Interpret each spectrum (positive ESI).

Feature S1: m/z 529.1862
≤ 10 %: 135.080 [C9H11O+]	139.039 [C7H7O3+]	153.055 [C8H9O3+]	171.066 [C8H11O4+]	199.076 [C13H11O2+]	213.091 [C14H13O2+]	317.118	375.087 [C22H15O6+]	479.148	511.173 [C31H27O7+ loss of H2O]
10–30 %: 131.049 [C9H7O+]	227.071 [C14H11O3+]	271.097 [C16H15O4+]	273.076 [C15H13O5+]	393.099 [C22H17O7+]
30–70 %: 167.034 [C8H7O4+]	255.065 [C15H11O4+]
> 70 %: 359.128 [C23H19O4+]
Assignment: C31H29O8+; most likely C31H28O8 as [M+H]+. No structure assigned. Estimated probability 0.96. It comes off at 298 s.

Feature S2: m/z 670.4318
≤ 10 %: 135.117 [C10H15+]	177.164 [C13H21+]	203.180 [C15H23+]	433.311 [C30H41O2+]
10–30 %: 161.133 [C12H17+]	175.149 [C13H19+]	187.149 [C14H19+]	189.164 [C14H21+]	201.164 [C15H21+]	213.163 [C16H21+]	405.316 [C29H41O+]	407.330 [C29H43O+]	409.310 [C28H41O2+]	435.326 [C30H43O2+]	453.334 [C30H45O3+]
30–70 %: 147.044 [C9H7O2+]
> 70 %: 123.044 [C7H7O2+]	165.055 [C9H9O3+]
Assignment: C39H60NO8+; most likely C39H56O8 as [M+NH4]+. No structure assigned. Estimated probability 0.95. It comes off at 300 s.

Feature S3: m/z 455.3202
≤ 10 %: 81.070 [C6H9+]	105.070 [C8H9+]	107.085 [C8H11+]	117.091 [C6H13O2+]	135.117 [C10H15+]	173.096 [C12H13O+]	173.133 [C13H17+]	175.148 [C13H19+]
10–30 %: 95.086 [C7H11+]	109.101 [C8H13+]	119.085 [C9H11+]	121.101 [C9H13+]	147.117 [C11H15+]	341.212 [C22H29O3+]	353.210 [C23H29O3+]	455.322
30–70 %: 437.309
> 70 %: 103.039 [C4H7O3+]
Assignment: The ion is C29H43O4+. Estimated probability 0.99. It comes off at 302 s.

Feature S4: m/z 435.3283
10–30 %: 105.070 [C8H9+]	107.086 [C8H11+]	109.101 [C8H13+]	121.101 [C9H13+]	133.101 [C10H13+]	135.117 [C10H15+]	145.101 [C11H13+]	147.117 [C11H15+]	159.117 [C12H15+]	161.133 [C12H17+]	175.148 [C13H19+]	187.148 [C14H19+]
30–70 %: 95.086 [C7H11+]	119.086 [C9H11+]	189.164 [C14H21+]	201.164 [C15H21+]	389.321 [C29H41+ loss of CH2O2]
> 70 %: 435.328 [C30H43O2+ precursor]
Assignment: The ion is C30H43O2+. Estimated probability 1.00. It comes off at 314 s.

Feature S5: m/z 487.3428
≤ 10 %: 161.133 [C12H17+]
10–30 %: 93.070 [C7H9+]	109.101 [C8H13+]	121.101 [C9H13+]	135.081 [C9H11O+]	135.117 [C10H15+]	145.101 [C11H13+]	159.117 [C12H15+]	167.107 [C10H15O2+]	177.091 [C11H13O2+]	189.164 [C14H21+]	201.164 [C15H21+]	469.332 [C30H45O4+ loss of H2O]
30–70 %: 195.102 [C11H15O3+]	219.175 [C15H23O+]	237.185	487.342 [C30H47O5+ precursor]
> 70 %: 251.164 [C15H23O3+]
Assignment: Level 3: related to the [M+H-H2O]+ ion of Asiatic Acid, CC1CCC2(C(=O)O)CCC3(C)C(=CCC4C5(C)CC(O)C(O)C(C)(CO)C5CCC43C)C2C1C, with +O (+15.9949 Da). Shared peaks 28, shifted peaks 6. That gives C30H47O5+. Most simply an extra oxygen (hydroxylated or oxidized form), position undetermined. The link is tentative. It comes off at 323 s.

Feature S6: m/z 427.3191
≤ 10 %: 81.070 [C6H9+]	83.086 [C6H11+]	93.070 [C7H9+]	95.086 [C7H11+]	107.086 [C8H11+]	109.101 [C8H13+]	121.102 [C9H13+]	135.117 [C10H15+]	149.133 [C11H17+]	175.149 [C13H19+]	191.107	273.222	285.185	340.275	391.301
10–30 %: 409.309 [C28H41O2+ loss of H2O]
30–70 %: 381.316 [C27H41O+ loss of CH2O2]
> 70 %: 427.321 [C28H43O3+ precursor]
Assignment: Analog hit: Ursolic acid | CC1CCC2(C(=O)O)CCC3(C)C(=CCC4C5(C)CCC(O)C(C)(C)C5CCC43C)C2C1C | [M+H]+ | delta -30.0470 | -C2H6. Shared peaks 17, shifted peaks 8. Formula C28H42O3, [M+H]+. The scaffold is a hypothesis. It comes off at 339 s.

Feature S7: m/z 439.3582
≤ 10 %: 81.070 [C6H9+]	107.086 [C8H11+]	119.085	123.117 [C9H15+]	133.101 [C10H13+]	149.133 [C11H17+]	163.148 [C12H19+]	189.163 [C14H21+]	205.159 [C14H21O+]
10–30 %: 95.086 [C7H11+]	109.101 [C8H13+]	121.101 [C9H13+]	135.117 [C10H15+]	177.164 [C13H21+]	421.346 [C30H45O+ loss of H2O]
30–70 %: 233.154 [C15H21O2+]
> 70 %: 191.180 [C14H23+]	439.358 [C30H47O2+ precursor]
Assignment: The ion is C30H47O2+. Likely class: Prenol lipids. Estimated probability 1.00. It comes off at 360 s.

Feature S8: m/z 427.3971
10–30 %: 83.086 [C6H11+]	97.101 [C7H13+]	107.086 [C8H11+]	119.086 [C9H11+]	149.133 [C11H17+]	161.133 [C12H17+]	177.164 [C13H21+]
30–70 %: 81.070 [C6H9+]	95.086 [C7H11+]	109.101 [C8H13+]	121.101 [C9H13+]	123.117 [C9H15+]	135.117 [C10H15+]	137.133 [C10H17+]	217.195 [C16H25+]	427.398 [C30H51O+ precursor]
> 70 %: 191.180 [C14H23+]	409.386 [C30H49+ loss of H2O]
Assignment: C30H51O+; most likely C30H50O as [M+H]+. No structure assigned. Estimated probability 0.97. It comes off at 370 s.

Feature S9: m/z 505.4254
≤ 10 %: 83.086 [C6H11+]	93.070 [C7H9+]	109.101 [C8H13+]	121.101 [C9H13+]	135.117 [C10H15+]	361.310 [C24H41O2+]	376.175	469.404 [C32H53O2+ loss of 2 H2O]
10–30 %: 81.070 [C6H9+]	95.086 [C7H11+]	441.409 [C31H53O+ loss of CH2O2 + H2O]
> 70 %: 487.415 [C32H55O3+ loss of H2O]
Assignment: Best ion formula, uncertain: C32H57O4+. Estimated probability 0.58. It comes off at 380 s.

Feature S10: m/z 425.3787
≤ 10 %: 81.070	107.085 [C8H11+]	109.101 [C8H13+]	123.117 [C9H15+]	135.081 [C9H11O+]	149.132	163.149	175.148 [C13H19+]	233.190 [C16H25O+]
10–30 %: 95.086 [C7H11+]	177.164 [C13H21+]
30–70 %: 425.378 [C30H49O+ precursor]
> 70 %: 219.175 [C15H23O+]
Assignment: The ion is C30H49O+. Likely class: Prenol lipids. Estimated probability 1.00. It comes off at 414 s.

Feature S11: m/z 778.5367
≤ 10 %: 81.070 [C6H9+]	93.070 [C7H9+]	95.086 [C7H11+]	184.073
10–30 %: 573.490
30–70 %: 86.097 [C5H12N+]	595.470	719.464 [C39H69NaO8P+ loss of C3H9N]	778.536 [C42H78NNaO8P+ precursor]
> 70 %: 146.982 [C2H5NaO4P+]
Assignment: C42H78NNaO8P+; most likely C42H78NO8P as [M+Na]+. No structure assigned. Likely class: Glycerophospholipids. Estimated probability 0.95. It comes off at 462 s.

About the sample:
Listed for the study as a whole: Pseudomonas, Bacillus, Melon
Acquired on: Q Exactive
Treatment: Pseudomonas 3610
Material: soil
Study: bacterized plants
